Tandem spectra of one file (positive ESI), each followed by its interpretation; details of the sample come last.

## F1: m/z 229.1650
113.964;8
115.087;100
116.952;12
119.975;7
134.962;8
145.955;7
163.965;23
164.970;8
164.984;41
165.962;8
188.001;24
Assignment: Ion formula C10H21N4O2+; adduct and structure open. Retention time: 452 s.
Fragment ions: 115.087: C5H11N2O+

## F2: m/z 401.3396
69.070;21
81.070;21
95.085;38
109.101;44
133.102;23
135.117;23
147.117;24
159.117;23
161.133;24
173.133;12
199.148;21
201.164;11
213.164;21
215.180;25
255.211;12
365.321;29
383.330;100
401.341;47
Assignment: Ion formula C27H45O2+; adduct and structure open. Class: Steroids and steroid derivatives. Retention time: 452 s.
Fragment ions: 69.070: C5H9+ | 81.070: C6H9+ | 95.085: C7H11+ | 109.101: C8H13+ | 133.102: C10H13+ | 135.117: C10H15+ | 147.117: C11H15+ | 159.117: C12H15+ | 161.133: C12H17+ | 173.133: C13H17+ | 199.148: C15H19+ | 201.164: C15H21+ | 213.164: C16H21+ | 215.180: C16H23+ | 255.211: C19H27+ | 365.321: C27H41+ (2 H2O lost) | 383.330: C27H43O+ (H2O lost) | 401.341: C27H45O2+ (precursor)

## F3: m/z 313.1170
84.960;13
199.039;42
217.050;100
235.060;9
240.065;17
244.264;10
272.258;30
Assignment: No confident match or formula. Retention time: 454 s.

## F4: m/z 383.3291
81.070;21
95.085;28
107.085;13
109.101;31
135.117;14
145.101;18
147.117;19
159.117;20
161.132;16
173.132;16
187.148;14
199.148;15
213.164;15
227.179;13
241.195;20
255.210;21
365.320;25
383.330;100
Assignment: Ion formula C27H43O+; adduct and structure open. Class: Steroids and steroid derivatives. Co-elutes with F2, which gives this ion as a fragment: possibly formed in the source. Retention time: 455 s.
Fragment ions: 81.070: C6H9+ | 95.085: C7H11+ | 107.085: C8H11+ | 109.101: C8H13+ | 135.117: C10H15+ | 145.101: C11H13+ | 147.117: C11H15+ | 159.117: C12H15+ | 161.132: C12H17+ | 173.132: C13H17+ | 187.148: C14H19+ | 199.148: C15H19+ | 213.164: C16H21+ | 227.179: C17H23+ | 241.195: C18H25+ | 255.210: C19H27+ | 365.320: C27H41+ (H2O lost) | 383.330: C27H43O+ (precursor)

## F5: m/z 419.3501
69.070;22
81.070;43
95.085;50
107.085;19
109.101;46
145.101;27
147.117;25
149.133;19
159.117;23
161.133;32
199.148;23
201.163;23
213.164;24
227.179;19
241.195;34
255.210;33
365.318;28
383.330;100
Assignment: Ion formula C27H47O3+; adduct and structure open. Class: Steroids and steroid derivatives. Retention time: 456 s.
Fragment ions: 69.070: C5H9+ | 81.070: C6H9+ | 95.085: C7H11+ | 107.085: C8H11+ | 109.101: C8H13+ | 145.101: C11H13+ | 147.117: C11H15+ | 149.133: C11H17+ | 159.117: C12H15+ | 161.133: C12H17+ | 199.148: C15H19+ | 201.163: C15H21+ | 213.164: C16H21+ | 227.179: C17H23+ | 383.330: C27H43O+ (2 H2O lost)

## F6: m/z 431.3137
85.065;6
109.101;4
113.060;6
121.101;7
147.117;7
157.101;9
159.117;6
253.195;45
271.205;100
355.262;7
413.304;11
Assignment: Ion formula C27H43O4+; adduct and structure open. Class: Steroids and steroid derivatives. Retention time: 457 s.
Fragment ions: 85.065: C5H9O+ | 109.101: C8H13+ | 113.060: C6H9O2+ | 121.101: C9H13+ | 147.117: C11H15+ | 157.101: C12H13+ | 159.117: C12H15+ | 253.195: C19H25+ | 271.205: C19H27O+ | 355.262: C24H35O2+ (C3H8O2 lost) | 413.304: C27H41O3+ (H2O lost)

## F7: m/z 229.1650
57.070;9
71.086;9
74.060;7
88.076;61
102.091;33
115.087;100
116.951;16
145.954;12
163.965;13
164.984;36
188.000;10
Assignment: Ion formula C10H21N4O2+; adduct and structure open. Retention time: 457 s.
Fragment ions: 57.070: C4H9+ | 71.086: C5H11+ | 74.060: C3H8NO+ | 88.076: C4H10NO+ | 102.091: C5H12NO+ | 115.087: C5H11N2O+

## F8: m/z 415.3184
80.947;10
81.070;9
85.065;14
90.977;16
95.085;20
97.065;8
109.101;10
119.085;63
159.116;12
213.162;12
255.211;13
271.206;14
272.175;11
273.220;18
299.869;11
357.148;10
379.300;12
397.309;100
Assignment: Ion formula C27H43O3+; adduct and structure open. Retention time: 458 s.
Fragment ions: 81.070: C6H9+ | 85.065: C5H9O+ | 95.085: C7H11+ | 97.065: C6H9O+ | 109.101: C8H13+ | 119.085: C9H11+ | 159.116: C12H15+ | 255.211: C19H27+ | 271.206: C19H27O+ | 273.220: C19H29O+ | 379.300: C27H39O+ (2 H2O lost) | 397.309: C27H41O2+ (H2O lost)

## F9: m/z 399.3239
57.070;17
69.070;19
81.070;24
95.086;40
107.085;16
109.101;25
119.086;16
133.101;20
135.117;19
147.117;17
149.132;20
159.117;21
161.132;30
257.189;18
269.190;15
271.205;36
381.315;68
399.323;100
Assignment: Ion formula C27H43O2+; adduct and structure open. Class: Steroids and steroid derivatives. Retention time: 462 s.
Fragment ions: 57.070: C4H9+ | 69.070: C5H9+ | 81.070: C6H9+ | 95.086: C7H11+ | 107.085: C8H11+ | 109.101: C8H13+ | 119.086: C9H11+ | 133.101: C10H13+ | 135.117: C10H15+ | 147.117: C11H15+ | 149.132: C11H17+ | 159.117: C12H15+ | 161.132: C12H17+ | 257.189: C18H25O+ | 269.190: C19H25O+ | 271.205: C19H27O+ | 381.315: C27H41O+ (H2O lost) | 399.323: C27H43O2+ (precursor)

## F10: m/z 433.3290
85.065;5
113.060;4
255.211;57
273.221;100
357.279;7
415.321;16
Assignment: Ion formula C27H45O4+; adduct and structure open. Retention time: 462 s.
Fragment ions: 85.065: C5H9O+ | 113.060: C6H9O2+ | 255.211: C19H27+ | 273.221: C19H29O+ | 357.279: C24H37O2+ (C3H8O2 lost) | 415.321: C27H43O3+ (H2O lost)

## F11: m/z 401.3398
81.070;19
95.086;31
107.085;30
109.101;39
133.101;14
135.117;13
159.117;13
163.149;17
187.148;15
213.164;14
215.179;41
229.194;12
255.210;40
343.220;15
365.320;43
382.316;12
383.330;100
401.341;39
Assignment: Ion formula C27H45O2+; adduct and structure open. Class: Steroids and steroid derivatives. Retention time: 468 s.
Fragment ions: 81.070: C6H9+ | 95.086: C7H11+ | 107.085: C8H11+ | 109.101: C8H13+ | 133.101: C10H13+ | 135.117: C10H15+ | 159.117: C12H15+ | 163.149: C12H19+ | 187.148: C14H19+ | 213.164: C16H21+ | 215.179: C16H23+ | 229.194: C17H25+ | 255.210: C19H27+ | 365.320: C27H41+ (2 H2O lost) | 383.330: C27H43O+ (H2O lost) | 401.341: C27H45O2+ (precursor)
Candidates for C27H44O2 [M+H]+, with the chance of each: cholesta-5,24Z-dien-3beta,27-diol, CC(=CCCC(C)C1CCC2C3CC=C4CC(O)CCC4(C)C3CCC12C)CO 0.11 | CC(C)CC=CC(CO)C1CCC2C3CC=C4CC(O)CCC4(C)C3CCC12C 0.07 | CC(C)CCCC(C)C1CC(=O)C2C3=C(CCC21C)C1(C)CCC(O)CC1CC3 0.03 | other 0.79

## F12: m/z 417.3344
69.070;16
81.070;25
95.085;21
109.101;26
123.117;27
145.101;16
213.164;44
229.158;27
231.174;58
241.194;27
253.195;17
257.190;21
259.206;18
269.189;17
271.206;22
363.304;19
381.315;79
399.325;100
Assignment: Ion formula C27H45O3+; adduct and structure open. Class: Steroids and steroid derivatives. Retention time: 469 s.
Fragment ions: 69.070: C5H9+ | 81.070: C6H9+ | 95.085: C7H11+ | 109.101: C8H13+ | 123.117: C9H15+ | 145.101: C11H13+ | 213.164: C16H21+ | 229.158: C16H21O+ | 231.174: C16H23O+ | 241.194: C18H25+ | 257.190: C18H25O+ | 259.206: C18H27O+ | 271.206: C19H27O+ | 363.304: C27H39+ (3 H2O lost) | 381.315: C27H41O+ (2 H2O lost) | 399.325: C27H43O2+ (H2O lost)

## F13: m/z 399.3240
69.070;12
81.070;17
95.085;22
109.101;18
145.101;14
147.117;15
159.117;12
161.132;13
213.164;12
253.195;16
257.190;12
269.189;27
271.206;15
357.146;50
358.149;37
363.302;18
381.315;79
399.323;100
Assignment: Ion formula C27H43O2+; adduct and structure open. Class: Steroids and steroid derivatives. May be an in-source fragment of F12. Retention time: 469 s.
Fragment ions: 69.070: C5H9+ | 81.070: C6H9+ | 95.085: C7H11+ | 109.101: C8H13+ | 145.101: C11H13+ | 147.117: C11H15+ | 159.117: C12H15+ | 161.132: C12H17+ | 213.164: C16H21+ | 253.195: C19H25+ | 257.190: C18H25O+ | 269.189: C19H25O+ | 271.206: C19H27O+ | 381.315: C27H41O+ (H2O lost) | 399.323: C27H43O2+ (precursor)

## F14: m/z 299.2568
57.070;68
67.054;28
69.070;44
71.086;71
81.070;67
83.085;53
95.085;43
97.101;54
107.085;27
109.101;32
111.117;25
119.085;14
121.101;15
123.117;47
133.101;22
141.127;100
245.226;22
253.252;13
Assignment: Ion formula C18H35O3+; adduct and structure open. Class: Fatty Acyls. Retention time: 474 s.
Fragment ions: 57.070: C4H9+ | 67.054: C5H7+ | 69.070: C5H9+ | 71.086: C5H11+ | 81.070: C6H9+ | 83.085: C6H11+ | 95.085: C7H11+ | 97.101: C7H13+ | 107.085: C8H11+ | 109.101: C8H13+ | 111.117: C8H15+ | 119.085: C9H11+ | 121.101: C9H13+ | 123.117: C9H15+ | 133.101: C10H13+ | 141.127: C9H17O+ | 245.226: C18H29+ (3 H2O lost) | 253.252: C17H33O+ (CH2O2 lost)

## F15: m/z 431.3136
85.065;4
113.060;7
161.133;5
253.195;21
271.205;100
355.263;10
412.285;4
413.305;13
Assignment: Ion formula C27H43O4+; adduct and structure open. Class: Steroids and steroid derivatives. Retention time: 474 s.
Fragment ions: 85.065: C5H9O+ | 113.060: C6H9O2+ | 161.133: C12H17+ | 253.195: C19H25+ | 271.205: C19H27O+ | 355.263: C24H35O2+ (C3H8O2 lost) | 413.305: C27H41O3+ (H2O lost)

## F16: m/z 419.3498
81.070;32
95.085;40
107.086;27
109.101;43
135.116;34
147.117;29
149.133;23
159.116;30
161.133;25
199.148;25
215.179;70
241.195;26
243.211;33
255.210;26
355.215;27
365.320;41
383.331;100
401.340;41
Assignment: Ion formula C27H47O3+; adduct and structure open. Class: Steroids and steroid derivatives. Retention time: 475 s.
Fragment ions: 81.070: C6H9+ | 95.085: C7H11+ | 107.086: C8H11+ | 109.101: C8H13+ | 135.116: C10H15+ | 147.117: C11H15+ | 149.133: C11H17+ | 159.116: C12H15+ | 161.133: C12H17+ | 199.148: C15H19+ | 215.179: C16H23+ | 243.211: C18H27+ | 365.320: C27H41+ (3 H2O lost) | 383.331: C27H43O+ (2 H2O lost) | 401.340: C27H45O2+ (H2O lost)

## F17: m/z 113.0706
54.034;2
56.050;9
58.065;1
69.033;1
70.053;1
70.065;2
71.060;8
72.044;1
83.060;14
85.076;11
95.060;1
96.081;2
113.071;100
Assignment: Ion formula C5H9N2O+; adduct and structure open. Retention time: 478 s.
Fragment ions: 54.034: C3H4N+ (C2H5NO lost) | 56.050: C3H6N+ (C2H3NO lost) | 58.065: C3H8N+ (C2HNO lost) | 69.033: C4H5O+ (CH4N2 lost) | 70.065: C4H8N+ (HNCO lost) | 71.060: C3H7N2+ (C2H2O lost) | 72.044: C3H6NO+ (C2H3N lost) | 83.060: C4H7N2+ (CH2O lost) | 85.076: C4H9N2+ (CO lost) | 95.060: C5H7N2+ (H2O lost) | 113.071: C5H9N2O+ (precursor)

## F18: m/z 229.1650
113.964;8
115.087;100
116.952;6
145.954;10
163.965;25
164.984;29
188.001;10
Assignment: Ion formula C10H21N4O2+; adduct and structure open. Retention time: 480 s.
Fragment ions: 115.087: C5H11N2O+

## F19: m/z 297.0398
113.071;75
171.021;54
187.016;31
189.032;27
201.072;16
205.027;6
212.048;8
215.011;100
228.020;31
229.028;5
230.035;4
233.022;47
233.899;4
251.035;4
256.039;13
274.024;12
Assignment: No confident match or formula. Retention time: 480 s.

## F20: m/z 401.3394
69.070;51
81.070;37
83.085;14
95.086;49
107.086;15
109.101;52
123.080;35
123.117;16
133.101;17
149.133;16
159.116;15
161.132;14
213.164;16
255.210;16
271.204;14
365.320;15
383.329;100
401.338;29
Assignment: Ion formula C27H45O2+; adduct and structure open. Class: Steroids and steroid derivatives. Retention time: 480 s.
Fragment ions: 69.070: C5H9+ | 81.070: C6H9+ | 83.085: C6H11+ | 95.086: C7H11+ | 107.086: C8H11+ | 109.101: C8H13+ | 123.080: C8H11O+ | 123.117: C9H15+ | 133.101: C10H13+ | 149.133: C11H17+ | 159.116: C12H15+ | 161.132: C12H17+ | 213.164: C16H21+ | 255.210: C19H27+ | 365.320: C27H41+ (2 H2O lost) | 383.329: C27H43O+ (H2O lost) | 401.338: C27H45O2+ (precursor)
Candidates for C27H44O2 [M+H]+, with the chance of each: C=C1CCC(O)CC1=CCC1=CCCC2(C)C1CCC2C(C)CCCC(C)(C)O 0.11 | C=C1CCC(O)CC1=CC=C1CCCC2(C)C1CCC2C(C)CCC(O)C(C)C 0.04 | 20S-hydroxycholecalciferol, C=C1CCC(O)CC1=CC=C1CCCC2(C)C1CCC2C(C)(O)CCCC(C)C 0.03 | other 0.82

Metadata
Species: Ceratotherium simum
MS platform: Q Exactive
Study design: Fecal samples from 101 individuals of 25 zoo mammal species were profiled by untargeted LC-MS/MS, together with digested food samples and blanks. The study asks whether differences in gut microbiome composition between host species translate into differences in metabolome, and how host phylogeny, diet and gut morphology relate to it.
Extract: 50% methanol
Material: feces
Method: LC-MS/MS, Q Exactive, DDA
Data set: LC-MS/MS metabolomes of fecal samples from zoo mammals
